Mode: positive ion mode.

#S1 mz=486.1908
278.082 5 C17H12NO3+
306.074 5
320.092 10 C19H14NO4+ loss of C10H14O2
321.099 6
336.123 100 C20H18NO4+ loss of C9H10O2
Interpretation: Ion formula C29H28NO6+; adduct and structure open. Class: Protoberberine alkaloids and derivatives. Collision energy 27.5.

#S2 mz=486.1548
278.081 67 C17H12NO3+
304.097 9 C19H14NO3+ loss of C9H10O4
306.076 100 C18H12NO4+ loss of C10H12O3
307.084 10
468.142 4
486.155 78 C28H24NO7+ (precursor)
Interpretation: Tentative composition C28H24NO7+. Collision energy 27.5.

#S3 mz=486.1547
278.081 63 C17H12NO3+
304.098 9 C19H14NO3+ loss of C9H10O4
306.076 100 C18H12NO4+ loss of C10H12O3
307.084 11 C18H13NO4+•
320.091 12 C19H14NO4+ loss of C9H10O3
468.145 4
486.155 71 C28H24NO7+ (precursor)
Interpretation: Tentative composition C28H24NO7+. Collision energy 27.5.

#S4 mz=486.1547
278.081 100 C17H12NO3+
306.076 15 C18H12NO4+ loss of C10H12O3
307.084 10
468.146 5 C28H22NO6+ loss of H2O
486.155 92 C28H24NO7+ (precursor)
Interpretation: Ion formula C28H24NO7+; adduct and structure open. Collision energy 27.5.

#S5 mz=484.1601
125.096 5 C8H13O+
177.055 5 C10H9O3+
307.084 14 C18H13NO4+•
322.107 100 C19H16NO4+ loss of C6H10O5
484.160 35 C25H26NO9+ (precursor)
Interpretation: Tentative composition C25H26NO9+. Collision energy 27.5.

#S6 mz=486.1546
278.081 61 C17H12NO3+
304.096 7 C19H14NO3+ loss of C9H10O4
306.076 97 C18H12NO4+ loss of C10H12O3
307.084 6
308.092 3
320.093 5 C19H14NO4+ loss of C9H10O3
321.098 3
334.106 4
336.123 8 C20H18NO4+ loss of C8H6O3
442.131 5
456.102 4
468.146 4
470.123 8 C27H20NO7+ loss of CH4
486.156 100 C28H24NO7+ (precursor)
Interpretation: Tentative composition C28H24NO7+. Collision energy 27.5.

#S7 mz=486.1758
280.096 8 C17H14NO3+
308.092 10 C18H14NO4+ loss of C7H14O5
309.099 31 C18H15NO4+•
324.123 100 C19H18NO4+ loss of C6H10O5
486.176 50 C25H28NO9+ (precursor)
Interpretation: Ion formula C25H28NO9+; adduct and structure open. Collision energy 27.5.

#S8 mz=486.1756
308.092 9 C18H14NO4+ loss of C7H14O5
309.099 6
323.114 5
324.088 6 C18H14NO5+ loss of C7H14O4
324.123 100 C19H18NO4+ loss of C6H10O5
486.177 31 C25H28NO9+ (precursor)
Interpretation: Ion formula C25H28NO9+; adduct and structure open. Collision energy 27.5.

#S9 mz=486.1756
308.091 9 C18H14NO4+ loss of C7H14O5
309.099 5
324.088 7 C18H14NO5+ loss of C7H14O4
324.123 100 C19H18NO4+ loss of C6H10O5
486.178 28 C25H28NO9+ (precursor)
Interpretation: Ion formula C25H28NO9+; adduct and structure open. Collision energy 27.5.

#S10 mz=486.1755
308.092 9 C18H14NO4+ loss of C7H14O5
309.099 4
324.123 100 C19H18NO4+ loss of C6H10O5
486.176 27 C25H28NO9+ (precursor)
Interpretation: Ion formula C25H28NO9+; adduct and structure open. Collision energy 27.5.

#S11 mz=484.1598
307.084 17 C18H13NO4+•
322.107 100 C19H16NO4+ loss of C6H10O5
484.160 22 C25H26NO9+ (precursor)
Interpretation: Ion formula C25H26NO9+; adduct and structure open. Collision energy 27.5.
Possible structures (probability): COc1ccc2cc3[n+](cc2c1OC1OC(CO)C(O)C(O)C1O)CCc1cc2c(cc1-3)OCO2 as [M]+: 21%; COc1c(OC2OC(CO)C(O)C(O)C2O)ccc2cc3[n+](cc12)CCc1cc2c(cc1-3)OCO2 as [M]+: 11%; COc1c(OC2OC(CO)C(O)C(O)C2O)ccc2c3c(ncc12)-c1cc2c(cc1CC3)OCO2 as [M+H]+ (in silico): 3%; not listed: 65%

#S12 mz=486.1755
308.091 7 C18H14NO4+ loss of C7H14O5
309.101 4
324.123 100 C19H18NO4+ loss of C6H10O5
486.176 30 C25H28NO9+ (precursor)
Interpretation: Ion formula C25H28NO9+; adduct and structure open. Collision energy 27.5.

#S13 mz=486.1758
280.097 8 C17H14NO3+
308.091 10 C18H14NO4+ loss of C7H14O5
309.099 30 C18H15NO4+•
324.123 100 C19H18NO4+ loss of C6H10O5
486.177 47 C25H28NO9+ (precursor)
Interpretation: Ion formula C25H28NO9+; adduct and structure open. Collision energy 27.5.

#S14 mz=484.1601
307.084 23 C18H13NO4+•
322.107 100 C19H16NO4+ loss of C6H10O5
484.160 17 C25H26NO9+ (precursor)
Interpretation: Ion formula C25H26NO9+; adduct and structure open. Collision energy 27.5.
Possible structures (probability): COc1ccc2cc3[n+](cc2c1OC1OC(CO)C(O)C(O)C1O)CCc1cc2c(cc1-3)OCO2 as [M]+: 21%; COc1c(OC2OC(CO)C(O)C(O)C2O)ccc2cc3[n+](cc12)CCc1cc2c(cc1-3)OCO2 as [M]+: 11%; COc1c(OC2OC(CO)C(O)C(O)C2O)ccc2c3c(ncc12)-c1cc2c(cc1CC3)OCO2 as [M+H]+ (in silico): 3%; not listed: 65%

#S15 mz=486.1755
309.099 30 C18H15NO4+•
324.123 100 C19H18NO4+ loss of C6H10O5
486.176 23 C25H28NO9+ (precursor)
Interpretation: Ion formula C25H28NO9+; adduct and structure open. Collision energy 27.5.

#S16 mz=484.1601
307.084 62 C18H13NO4+•
322.107 100 C19H16NO4+ loss of C6H10O5
484.161 39 C25H26NO9+ (precursor)
Interpretation: Ion formula C25H26NO9+; adduct and structure open. Collision energy 27.5.
Possible structures (probability): COc1ccc2cc3[n+](cc2c1OC1OC(CO)C(O)C(O)C1O)CCc1cc2c(cc1-3)OCO2 as [M]+: 21%; COc1c(OC2OC(CO)C(O)C(O)C2O)ccc2cc3[n+](cc12)CCc1cc2c(cc1-3)OCO2 as [M]+: 11%; COc1c(OC2OC(CO)C(O)C(O)C2O)ccc2c3c(ncc12)-c1cc2c(cc1CC3)OCO2 as [M+H]+ (in silico): 3%; not listed: 65%

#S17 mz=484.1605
307.084 76 C18H13NO4+•
322.107 100 C19H16NO4+ loss of C6H10O5
484.161 43 C25H26NO9+ (precursor)
Interpretation: Ion formula C25H26NO9+; adduct and structure open. Collision energy 27.5.
Possible structures for C25H26NO9 [M]+ (probability): COc1ccc2cc3[n+](cc2c1OC1OC(CO)C(O)C(O)C1O)CCc1cc2c(cc1-3)OCO2: 28%; COc1c(OC2OC(CO)C(O)C(O)C2O)ccc2cc3[n+](cc12)CCc1cc2c(cc1-3)OCO2: 3%; not listed: 69%

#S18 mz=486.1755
309.099 26 C18H15NO4+•
324.123 100 C19H18NO4+ loss of C6H10O5
486.178 17 C25H28NO9+ (precursor)
Interpretation: Ion formula C25H28NO9+; adduct and structure open. Collision energy 27.5.

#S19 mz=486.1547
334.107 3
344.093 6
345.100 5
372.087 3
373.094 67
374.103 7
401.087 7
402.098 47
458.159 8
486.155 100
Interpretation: No confident match or formula. Collision energy 27.5.

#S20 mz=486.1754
309.099 26 C18H15NO4+•
324.123 100 C19H18NO4+ loss of C6H10O5
486.177 16 C25H28NO9+ (precursor)
Interpretation: Ion formula C25H28NO9+; adduct and structure open. Collision energy 27.5.

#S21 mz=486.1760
280.097 9 C17H14NO3+
308.092 9 C18H14NO4+ loss of C7H14O5
309.100 31 C18H15NO4+•
324.123 100 C19H18NO4+ loss of C6H10O5
486.177 46 C25H28NO9+ (precursor)
Interpretation: Ion formula C25H28NO9+; adduct and structure open. Collision energy 27.5.

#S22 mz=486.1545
278.081 100 C17H12NO3+
306.076 14 C18H12NO4+ loss of C10H12O3
307.083 10
468.143 4
486.155 93 C28H24NO7+ (precursor)
Interpretation: Ion formula C28H24NO7+; adduct and structure open. Collision energy 27.5.

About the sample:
Study organism: Coptis chinensis
MS platform: Q Exactive
Project: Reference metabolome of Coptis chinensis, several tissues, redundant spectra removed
